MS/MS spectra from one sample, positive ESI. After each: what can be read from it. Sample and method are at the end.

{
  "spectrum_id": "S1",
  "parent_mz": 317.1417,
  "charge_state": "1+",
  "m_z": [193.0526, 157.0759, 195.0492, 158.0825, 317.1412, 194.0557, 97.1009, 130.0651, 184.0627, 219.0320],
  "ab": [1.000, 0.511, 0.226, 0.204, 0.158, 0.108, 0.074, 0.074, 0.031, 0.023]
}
Ion C18H22ClN2O+, likely [M+H]+ of C18H21ClN2O; structure open. Likely class: Quinolines and derivatives. Eluted at 11.5 min.
Fragment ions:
97.1009: C7H13+
130.0651: C9H8N+
157.0759: C10H9N2+
193.0526: C10H10ClN2+
317.1412: C18H22ClN2O+ precursor
Structure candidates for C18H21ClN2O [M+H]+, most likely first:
14% Cc1cc(Cl)c(NC(=O)CC2CCCCC2)c2cccnc12 (in silico)
86% not listed

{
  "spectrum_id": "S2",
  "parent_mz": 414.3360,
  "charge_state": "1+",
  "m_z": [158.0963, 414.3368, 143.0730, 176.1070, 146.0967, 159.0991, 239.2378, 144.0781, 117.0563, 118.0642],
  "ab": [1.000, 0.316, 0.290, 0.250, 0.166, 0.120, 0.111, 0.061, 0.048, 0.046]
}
Composition C27H44NO2+; not identified further. Eluted at 19.2 min.
Fragment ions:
118.0642: C8H8N+
146.0967: C10H12N+
158.0963: C11H12N+
176.1070: C11H14NO+
239.2378: C16H31O+
414.3368: C27H44NO2+ precursor

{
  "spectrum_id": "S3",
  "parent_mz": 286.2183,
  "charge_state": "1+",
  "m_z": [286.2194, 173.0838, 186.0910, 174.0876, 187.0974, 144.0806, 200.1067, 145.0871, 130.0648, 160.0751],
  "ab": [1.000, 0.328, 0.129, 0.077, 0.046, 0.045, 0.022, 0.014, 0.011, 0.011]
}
[M+H]+, C19H27NO, CCCCCCCCCc1cc(=O)c2ccccc2n1C, 1-Methyl-2-nonylquinolin-4(1H)-one [level 2]. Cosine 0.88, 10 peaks. Eluted at 11.5 min.
Fragment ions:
130.0648: C9H8N+
144.0806: C10H10N+
160.0751: C10H10NO+
186.0910: C12H12NO+
200.1067: C13H14NO+ loss of C6H14
286.2194: C19H28NO+ precursor

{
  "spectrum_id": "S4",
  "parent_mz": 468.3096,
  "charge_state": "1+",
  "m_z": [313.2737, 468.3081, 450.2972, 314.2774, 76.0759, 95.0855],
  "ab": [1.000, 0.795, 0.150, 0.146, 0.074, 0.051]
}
Composition C22H47NO7P+; not identified further. Eluted at 11.7 min.
Fragment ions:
76.0759: C3H10NO+
95.0855: C7H11+
313.2737: C19H37O3+
450.2972: C22H45NO6P+ loss of H2O
468.3081: C22H47NO7P+ precursor

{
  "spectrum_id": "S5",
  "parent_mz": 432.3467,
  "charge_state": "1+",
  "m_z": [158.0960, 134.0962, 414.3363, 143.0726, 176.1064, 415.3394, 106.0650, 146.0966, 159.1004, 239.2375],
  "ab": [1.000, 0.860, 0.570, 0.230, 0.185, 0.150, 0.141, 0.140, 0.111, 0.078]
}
Ion C27H46NO3+, likely [M+H]+ of C27H45NO3; structure open. Eluted at 19.1 min.
Fragment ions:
106.0650: C7H8N+
134.0962: C9H12N+
146.0966: C10H12N+
158.0960: C11H12N+
176.1064: C11H14NO+
239.2375: C16H31O+
414.3363: C27H44NO2+ loss of H2O

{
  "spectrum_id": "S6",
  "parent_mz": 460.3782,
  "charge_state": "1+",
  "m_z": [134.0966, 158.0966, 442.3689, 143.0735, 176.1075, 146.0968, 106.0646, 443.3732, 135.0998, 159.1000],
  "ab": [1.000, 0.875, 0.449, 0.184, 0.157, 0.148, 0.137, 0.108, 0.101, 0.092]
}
Ion C29H50NO3+, likely [M+H]+ of C29H49NO3; structure open. Eluted at 20.1 min.
Fragment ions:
106.0646: C7H8N+
134.0966: C9H12N+
146.0968: C10H12N+
158.0966: C11H12N+
176.1075: C11H14NO+
442.3689: C29H48NO2+ loss of H2O
Structure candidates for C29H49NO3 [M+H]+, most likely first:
21% CCCCCCCCCCCCCCCCCC(=O)NC(CO)C(O)C=Cc1ccccc1
79% not listed

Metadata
Source: Burkholderia
Instrument: impact
Extract: ethyl acetate
Time: 48 h
Medium: LB
Dataset: Burkholderia trimethoprim LB
Accession: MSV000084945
